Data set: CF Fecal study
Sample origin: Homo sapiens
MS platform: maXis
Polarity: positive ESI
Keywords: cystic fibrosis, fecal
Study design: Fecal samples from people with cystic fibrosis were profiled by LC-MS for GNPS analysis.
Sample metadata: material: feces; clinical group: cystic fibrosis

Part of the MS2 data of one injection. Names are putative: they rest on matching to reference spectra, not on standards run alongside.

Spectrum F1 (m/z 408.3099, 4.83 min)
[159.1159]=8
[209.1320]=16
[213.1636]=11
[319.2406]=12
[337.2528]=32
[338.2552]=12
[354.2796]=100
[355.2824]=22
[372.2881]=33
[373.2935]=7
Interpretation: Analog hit: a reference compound | CC(CCC(=O)OCCN)C1CCC2C3C(O)CC4CC(O)CCC4(C)C3CC(O)C12C | [M+H]+ | delta -44.0262 | -C2H4O. (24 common, 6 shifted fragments) That gives C24H41NO4 ([M+H]+). The scaffold is a hypothesis.
Peak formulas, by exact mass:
159.1159 = C12H15+
209.1320 = C16H17+
213.1636 = C16H21+
319.2406 = C24H31+
337.2528 = C24H33O+
354.2796 = C24H36NO+
372.2881 = C24H38NO2+

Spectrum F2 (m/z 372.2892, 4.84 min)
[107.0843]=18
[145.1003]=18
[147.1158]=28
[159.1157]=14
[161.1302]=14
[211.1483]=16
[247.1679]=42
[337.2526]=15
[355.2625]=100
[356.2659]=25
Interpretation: The ion is C24H38NO2+. Co-elutes with F1, which gives this ion as a fragment: possibly formed in the source.
Peak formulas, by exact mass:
145.1003 = C11H13+
147.1158 = C11H15+
159.1157 = C12H15+
211.1483 = C16H19+
247.1679 = C16H23O2+
337.2526 = C24H33O+
355.2625 = C24H35O2+

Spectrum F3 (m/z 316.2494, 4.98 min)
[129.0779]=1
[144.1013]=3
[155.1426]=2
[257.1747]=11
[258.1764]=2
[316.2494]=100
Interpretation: The ion is C17H34NO4+.
Peak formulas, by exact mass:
144.1013 = C7H14NO2+
155.1426 = C10H19O+
257.1747 = C14H25O4+
316.2494 = C17H34NO4+ (precursor)

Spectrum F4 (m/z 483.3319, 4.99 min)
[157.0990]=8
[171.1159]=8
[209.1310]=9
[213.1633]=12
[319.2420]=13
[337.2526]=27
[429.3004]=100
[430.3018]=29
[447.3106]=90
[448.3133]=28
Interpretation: Ion C27H47O7+, likely [M+H]+ of C27H46O7; structure open.
Peak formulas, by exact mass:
171.1159 = C13H15+
209.1310 = C16H17+
213.1633 = C16H21+
319.2420 = C24H31+
337.2526 = C24H33O+
429.3004 = C27H41O4+
447.3106 = C27H43O5+
Possible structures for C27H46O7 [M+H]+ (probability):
CC(CCC(=O)OCC(O)CO)C1CCC2C3C(O)CC4CC(O)CCC4(C)C3CC(O)C12C (in silico) 0.08
CC(CCC(=O)OC(CO)CO)C1CCC2C3C(O)CC4CC(O)CCC4(C)C3CC(O)C12C (in silico) 0.05
none of these 0.87

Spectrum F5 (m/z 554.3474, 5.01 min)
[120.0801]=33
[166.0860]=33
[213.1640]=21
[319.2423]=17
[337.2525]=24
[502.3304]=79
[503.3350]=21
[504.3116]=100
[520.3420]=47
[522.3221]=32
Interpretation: The ion is C33H48NO6+.
Peak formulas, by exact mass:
120.0801 = C8H10N+
166.0860 = C9H12NO2+
213.1640 = C16H21+
319.2423 = C24H31+
337.2525 = C24H33O+
504.3116 = C32H42NO4+
522.3221 = C32H44NO5+

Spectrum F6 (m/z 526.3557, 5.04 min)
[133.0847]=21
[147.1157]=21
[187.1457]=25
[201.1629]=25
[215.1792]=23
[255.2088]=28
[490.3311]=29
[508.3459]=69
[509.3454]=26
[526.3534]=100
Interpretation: The ion is C29H52NO5S+.
Peak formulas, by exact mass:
147.1157 = C11H15+
201.1629 = C15H21+
215.1792 = C16H23+
255.2088 = C19H27+
508.3459 = C29H50NO4S+
526.3534 = C29H52NO5S+ (precursor)
Possible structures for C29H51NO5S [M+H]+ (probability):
CCC1C(O)C2C3CCC(C(C)CCC(=O)NS(=O)(=O)C(C)C)C3(C)CCC2C2(C)CCC(O)CC12 0.16
none of these 0.84

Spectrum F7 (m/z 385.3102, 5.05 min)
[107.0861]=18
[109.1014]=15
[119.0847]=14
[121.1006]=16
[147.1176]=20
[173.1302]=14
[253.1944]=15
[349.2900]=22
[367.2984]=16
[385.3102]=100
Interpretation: The ion is C26H41O2+.
Peak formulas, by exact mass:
107.0861 = C8H11+
109.1014 = C8H13+
119.0847 = C9H11+
121.1006 = C9H13+
253.1944 = C19H25+
349.2900 = C26H37+
367.2984 = C26H39O+
385.3102 = C26H41O2+ (precursor)

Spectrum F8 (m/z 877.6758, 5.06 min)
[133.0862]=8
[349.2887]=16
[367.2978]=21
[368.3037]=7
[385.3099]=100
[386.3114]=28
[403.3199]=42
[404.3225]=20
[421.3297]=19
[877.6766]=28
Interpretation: The ion is C52H93O10+. Class: Steroids and steroid derivatives.
Peak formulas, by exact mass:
349.2887 = C26H37+
367.2978 = C26H39O+
385.3099 = C26H41O2+
403.3199 = C26H43O3+
421.3297 = C26H45O4+
877.6766 = C52H93O10+ (precursor)

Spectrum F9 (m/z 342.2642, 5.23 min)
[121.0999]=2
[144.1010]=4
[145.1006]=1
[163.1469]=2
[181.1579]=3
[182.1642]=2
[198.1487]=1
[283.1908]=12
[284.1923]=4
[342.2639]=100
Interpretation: The ion is C19H36NO4+.
Peak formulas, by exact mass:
144.1010 = C7H14NO2+
145.1006 = C11H13+
163.1469 = C12H19+
181.1579 = C12H21O+
198.1487 = C11H20NO2+
283.1908 = C16H27O4+
342.2639 = C19H36NO4+ (precursor)

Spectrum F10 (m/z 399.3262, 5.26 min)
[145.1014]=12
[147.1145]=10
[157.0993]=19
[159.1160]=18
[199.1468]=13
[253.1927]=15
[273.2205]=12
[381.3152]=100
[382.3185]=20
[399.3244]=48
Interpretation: The ion is C27H43O2+.
Peak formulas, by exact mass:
145.1014 = C11H13+
159.1160 = C12H15+
199.1468 = C15H19+
273.2205 = C19H29O+
381.3152 = C27H41O+
399.3244 = C27H43O2+ (precursor)
Possible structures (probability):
Secalciferol, C=C1CCC(O)CC1=CC=C1CCCC2(C)C1CCC2C(C)CCC(O)C(C)(C)O as [M+H-H2O]+ 0.30
CC(C)=CCCC(C)C1CCC2C3=CC=C4CC(O)CC(O)C4(C)C3CCC21C as [M+H]+ 0.04
CC(C)=CCCC(C)C1CCC2C3CC=C4CC(O)CCC4(C)C3CC(=O)C12C as [M+H]+ 0.04
none of these 0.62

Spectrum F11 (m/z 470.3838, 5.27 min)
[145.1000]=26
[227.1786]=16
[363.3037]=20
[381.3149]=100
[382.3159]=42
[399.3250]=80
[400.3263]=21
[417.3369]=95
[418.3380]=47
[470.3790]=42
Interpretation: Ion C27H52NO5+, likely [M+NH4]+ of C27H48O5; structure open.
Peak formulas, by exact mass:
145.1000 = C11H13+
227.1786 = C17H23+
381.3149 = C27H41O+
399.3250 = C27H43O2+
417.3369 = C27H45O3+
470.3790 = C27H52NO5+ (precursor)
Possible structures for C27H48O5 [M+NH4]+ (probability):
5beta-Bufol, CC(CCCC(C)(O)CO)C1CCC2C3C(O)CC4CC(O)CCC4(C)C3CC(O)C12C 0.14
5b-Cholestane-3a,7a,12a,24,25-pentol, CC(CCC(O)C(C)(C)O)C1CCC2C3C(O)CC4CC(O)CCC4(C)C3CC(O)C12C 0.08
5b-Cholestane-3a,7a,12a,23R,25-pentol, CC(CC(O)CC(C)(C)O)C1CCC2C3C(O)CC4CC(O)CCC4(C)C3CC(O)C12C 0.05
5beta-cholestane-3alpha,7alpha,12alpha,24,26-pentol, CC(CO)C(O)CCC(C)C1CCC2C3C(O)CC4CC(O)CCC4(C)C3CC(O)C12C 0.04
none of these 0.69

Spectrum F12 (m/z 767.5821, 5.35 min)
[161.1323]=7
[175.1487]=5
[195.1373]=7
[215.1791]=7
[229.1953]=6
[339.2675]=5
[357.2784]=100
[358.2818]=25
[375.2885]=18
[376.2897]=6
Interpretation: The ion is C48H79O7+. Class: Steroids and steroid derivatives.
Peak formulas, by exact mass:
161.1323 = C12H17+
175.1487 = C13H19+
195.1373 = C12H19O2+
215.1791 = C16H23+
229.1953 = C17H25+
339.2675 = C24H35O+
357.2784 = C24H37O2+
375.2885 = C24H39O3+

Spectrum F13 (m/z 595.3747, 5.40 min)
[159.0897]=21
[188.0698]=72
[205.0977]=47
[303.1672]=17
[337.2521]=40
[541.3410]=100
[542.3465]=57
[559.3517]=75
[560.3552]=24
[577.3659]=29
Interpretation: C35H50N2O6, [M+H]+: Trp-CA or an isomer (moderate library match). C(Cc1c[nH]c2ccccc12)(NC(=O)CCC(C)C1CCC2C3C(O)CC4CC(O)CCC4(C)C3CC(O)C12C)C(=O)O.
Peak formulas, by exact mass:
188.0698 = C11H10NO2+
205.0977 = C11H13N2O2+
337.2521 = C24H33O+
541.3410 = C35H45N2O3+
542.3465 = C32H48NO6+
559.3517 = C35H47N2O4+

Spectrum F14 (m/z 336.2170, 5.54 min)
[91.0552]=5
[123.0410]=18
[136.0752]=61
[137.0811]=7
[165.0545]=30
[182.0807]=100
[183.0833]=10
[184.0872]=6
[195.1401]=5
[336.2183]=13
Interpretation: [M+H]+ of C19H29NO4. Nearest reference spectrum C10:0 N-Acyl Tyrosine, CCCCCCCCCC(=O)NC(Cc1ccc(O)cc1)C(=O)O; the fit is partial, so an isomer is as likely.
Peak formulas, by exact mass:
136.0752 = C8H10NO+
165.0545 = C9H9O3+
182.0807 = C9H12NO3+
336.2183 = C19H30NO4+ (precursor)

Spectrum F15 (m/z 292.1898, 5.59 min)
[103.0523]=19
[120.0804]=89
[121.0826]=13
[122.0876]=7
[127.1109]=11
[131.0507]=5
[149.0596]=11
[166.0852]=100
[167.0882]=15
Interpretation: Ion C17H26NO3+, likely [M+H]+ of C17H25NO3; structure open.
Peak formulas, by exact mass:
120.0804 = C8H10N+
127.1109 = C8H15O+
149.0596 = C9H9O2+
166.0852 = C9H12NO2+
Possible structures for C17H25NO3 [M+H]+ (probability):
Phe-C8:0, CCCCCCCC(=O)NC(Cc1ccccc1)C(=O)O 0.19
none of these 0.81

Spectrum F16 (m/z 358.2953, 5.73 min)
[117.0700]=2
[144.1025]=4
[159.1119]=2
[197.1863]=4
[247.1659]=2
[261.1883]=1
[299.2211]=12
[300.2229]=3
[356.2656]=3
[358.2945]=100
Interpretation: The ion is C20H40NO4+.
Peak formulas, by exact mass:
117.0700 = C9H9+
144.1025 = C7H14NO2+
299.2211 = C17H31O4+
358.2945 = C20H40NO4+ (precursor)

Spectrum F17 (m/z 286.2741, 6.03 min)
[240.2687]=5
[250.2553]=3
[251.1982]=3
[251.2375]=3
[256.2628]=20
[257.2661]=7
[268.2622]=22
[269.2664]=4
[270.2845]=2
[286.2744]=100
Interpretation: Ion C17H36NO2+, likely [M+H]+ of C17H35NO2; structure open.
Peak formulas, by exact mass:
240.2687 = C16H34N+
251.2375 = C17H31O+
256.2628 = C16H34NO+
268.2622 = C17H34NO+
286.2744 = C17H36NO2+ (precursor)
Possible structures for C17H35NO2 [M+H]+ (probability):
3-dehydro-15-methylhexadecasphinganine, CC(C)CCCCCCCCCCCC(=O)C(N)CO 0.15
none of these 0.85

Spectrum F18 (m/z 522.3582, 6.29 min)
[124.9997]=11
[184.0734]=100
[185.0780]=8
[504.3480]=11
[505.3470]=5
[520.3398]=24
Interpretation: The ion is C26H53NO7P+. Class: Glycerophospholipids.
Peak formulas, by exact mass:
124.9997 = C2H6O4P+
184.0734 = C5H15NO4P+

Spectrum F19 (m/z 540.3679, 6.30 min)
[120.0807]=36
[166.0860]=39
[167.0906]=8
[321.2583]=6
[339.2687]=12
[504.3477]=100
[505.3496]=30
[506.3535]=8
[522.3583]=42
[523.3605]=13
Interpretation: [M+H]+ of C33H49NO5: Phe-DCA, CC(CCC(=O)NC(Cc1ccccc1)C(=O)O)C1CCC2C3CCC4CC(O)CCC4(C)C3CC(O)C12C, or an isomer much like it.
Peak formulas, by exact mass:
120.0807 = C8H10N+
166.0860 = C9H12NO2+
321.2583 = C24H33+
339.2687 = C24H35O+
504.3477 = C33H46NO3+
522.3583 = C33H48NO4+

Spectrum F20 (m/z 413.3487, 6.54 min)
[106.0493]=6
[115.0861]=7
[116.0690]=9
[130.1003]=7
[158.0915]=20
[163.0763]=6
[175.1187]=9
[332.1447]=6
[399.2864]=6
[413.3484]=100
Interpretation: Ion C22H45N4O3+, likely [M+H]+ of C22H44N4O3; structure open.
Peak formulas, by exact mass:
106.0493 = C3H8NO3+
115.0861 = C5H11N2O+
158.0915 = C6H12N3O2+
175.1187 = C6H15N4O2+
413.3484 = C22H45N4O3+ (precursor)
Possible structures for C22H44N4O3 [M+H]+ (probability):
C16:0 N-Acyl Arginine, CCCCCCCCCCCCCCCC(=O)NC(CCCN=C(N)N)C(=O)O 0.17
none of these 0.83

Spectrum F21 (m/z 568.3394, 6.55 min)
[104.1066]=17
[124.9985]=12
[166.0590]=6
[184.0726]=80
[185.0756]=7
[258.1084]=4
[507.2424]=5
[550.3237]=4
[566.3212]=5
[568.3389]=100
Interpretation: Fragments are those of a lysophosphatidylcholine. Mass fits LPC 22:6, C30H50NO7P, as [M+H]+. The chain is known only by its carbons and double bonds.
Peak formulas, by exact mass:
104.1066 = C5H14NO+
184.0726 = C5H15NO4P+
258.1084 = C8H21NO6P+
568.3389 = C30H51NO7P+ (precursor)

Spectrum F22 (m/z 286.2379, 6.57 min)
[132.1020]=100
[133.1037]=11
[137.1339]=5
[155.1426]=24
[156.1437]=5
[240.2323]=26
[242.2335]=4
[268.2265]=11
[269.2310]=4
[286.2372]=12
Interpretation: Ion C16H32NO3+, likely [M+H]+ of C16H31NO3; structure open. Class: Carboxylic acids and derivatives.
Peak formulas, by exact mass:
132.1020 = C6H14NO2+
155.1426 = C10H19O+
240.2323 = C15H30NO+
268.2265 = C16H30NO2+
286.2372 = C16H32NO3+ (precursor)

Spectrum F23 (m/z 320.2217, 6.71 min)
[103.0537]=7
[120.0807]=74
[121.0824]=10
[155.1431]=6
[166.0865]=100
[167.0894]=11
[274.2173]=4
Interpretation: C19H29NO3, seen as [M+H]+. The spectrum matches Phe-C10:0, CCCCCCCCCC(=O)NC(Cc1ccccc1)C(=O)O (MSI level 2).
Peak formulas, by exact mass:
103.0537 = C8H7+
120.0807 = C8H10N+ phenylalanine immonium
155.1431 = C10H19O+ from *C(=O)CCCCCCCCC
166.0865 = C9H12NO2+ from *NC(Cc1ccccc1)C(=O)O
274.2173 = C18H28NO+

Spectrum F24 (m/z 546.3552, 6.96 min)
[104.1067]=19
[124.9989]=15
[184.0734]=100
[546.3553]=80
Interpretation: Level 3: LPC 20:3 | C28H52NO7P | [M+H]+. Double-bond position and branching are not determined.
Peak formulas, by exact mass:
104.1067 = C5H14NO+
124.9989 = C2H6O4P+
184.0734 = C5H15NO4P+
546.3553 = C28H53NO7P+ (precursor)

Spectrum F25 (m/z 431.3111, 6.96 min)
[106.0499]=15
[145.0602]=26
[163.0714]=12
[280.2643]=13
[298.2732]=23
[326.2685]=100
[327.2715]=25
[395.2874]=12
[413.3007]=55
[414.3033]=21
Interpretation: Ion C22H43N2O6+, likely [M+H]+ of C22H42N2O6; structure open. Class: Carboxylic acids and derivatives.
Peak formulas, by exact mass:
106.0499 = C3H8NO3+
145.0602 = C5H9N2O3+
163.0714 = C5H11N2O4+
280.2643 = C18H34NO+
298.2732 = C18H36NO2+
326.2685 = C19H36NO3+
395.2874 = C22H39N2O4+
413.3007 = C22H41N2O5+
Possible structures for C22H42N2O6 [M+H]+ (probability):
N-3-hydroxy-13-methyl-hexadecanoyl glycyl-serine, CC(C)CCCCCCCCCCCC(O)CC(=O)NCC(=O)NC(CO)C(=O)O 0.46
CCCCCCCCCCCCCCC(O)CC(=O)NCC(=O)NC(CO)C(=O)O (in silico) 0.04
none of these 0.50

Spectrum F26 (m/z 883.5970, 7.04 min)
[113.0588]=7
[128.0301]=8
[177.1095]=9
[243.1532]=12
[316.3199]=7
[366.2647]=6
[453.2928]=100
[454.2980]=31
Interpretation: Ion C44H84N4NaO12+, likely [2M+Na]+ of C22H42N2O6; structure open. This ion alone may not settle the call.
Peak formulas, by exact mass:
113.0588 = C6H9O2+
316.3199 = C19H42NO2+
366.2647 = C21H36NO4+

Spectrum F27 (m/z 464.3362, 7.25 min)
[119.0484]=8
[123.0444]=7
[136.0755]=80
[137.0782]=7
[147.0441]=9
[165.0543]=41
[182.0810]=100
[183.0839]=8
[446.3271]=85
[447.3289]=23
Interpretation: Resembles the [M+H]+ spectrum of 3-hydroxyhexadecanoyl tyrosine (CCCCCCCCCCCCCC(O)CC(=O)NC(Cc1ccc(O)cc1)C(=O)O, m/z 436.3057); the precursor differs by +C2H4. 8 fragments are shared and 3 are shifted. Likely C27H45NO5, observed as [M+H]+. Suggests C2H4 more (chain two carbons longer, or two methyls). The scaffold is a hypothesis.
Peak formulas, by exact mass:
119.0484 = C8H7O+
123.0444 = C7H7O2+
136.0755 = C8H10NO+
147.0441 = C9H7O2+
165.0543 = C9H9O3+
182.0810 = C9H12NO3+
446.3271 = C27H44NO4+

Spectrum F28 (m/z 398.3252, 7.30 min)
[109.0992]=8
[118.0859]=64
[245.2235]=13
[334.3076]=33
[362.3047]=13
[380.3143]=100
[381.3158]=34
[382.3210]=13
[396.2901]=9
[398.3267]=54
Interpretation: The ion is C23H44NO4+. Class: Carboxylic acids and derivatives.
Peak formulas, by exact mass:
118.0859 = C5H12NO2+
362.3047 = C23H40NO2+
380.3143 = C23H42NO3+
398.3267 = C23H44NO4+ (precursor)

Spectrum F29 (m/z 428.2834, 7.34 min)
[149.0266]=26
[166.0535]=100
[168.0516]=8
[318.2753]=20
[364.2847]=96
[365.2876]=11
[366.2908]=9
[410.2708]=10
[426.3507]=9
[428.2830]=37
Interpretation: Ion C23H42NO4S+, likely [M+H]+ of C23H41NO4S; structure open.
Peak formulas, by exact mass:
149.0266 = C5H9O3S+
166.0535 = C5H12NO3S+
364.2847 = C22H38NO3+
410.2708 = C23H40NO3S+
428.2830 = C23H42NO4S+ (precursor)

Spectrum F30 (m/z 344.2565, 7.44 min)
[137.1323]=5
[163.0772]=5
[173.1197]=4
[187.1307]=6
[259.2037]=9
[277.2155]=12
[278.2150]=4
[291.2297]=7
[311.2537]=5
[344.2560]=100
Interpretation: The ion is C20H35NNaO2+. This ion alone may not settle the call.
Peak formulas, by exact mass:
137.1323 = C10H17+
173.1197 = C12H15N+•
277.2155 = C18H29O2+
344.2560 = C20H35NNaO2+ (precursor)
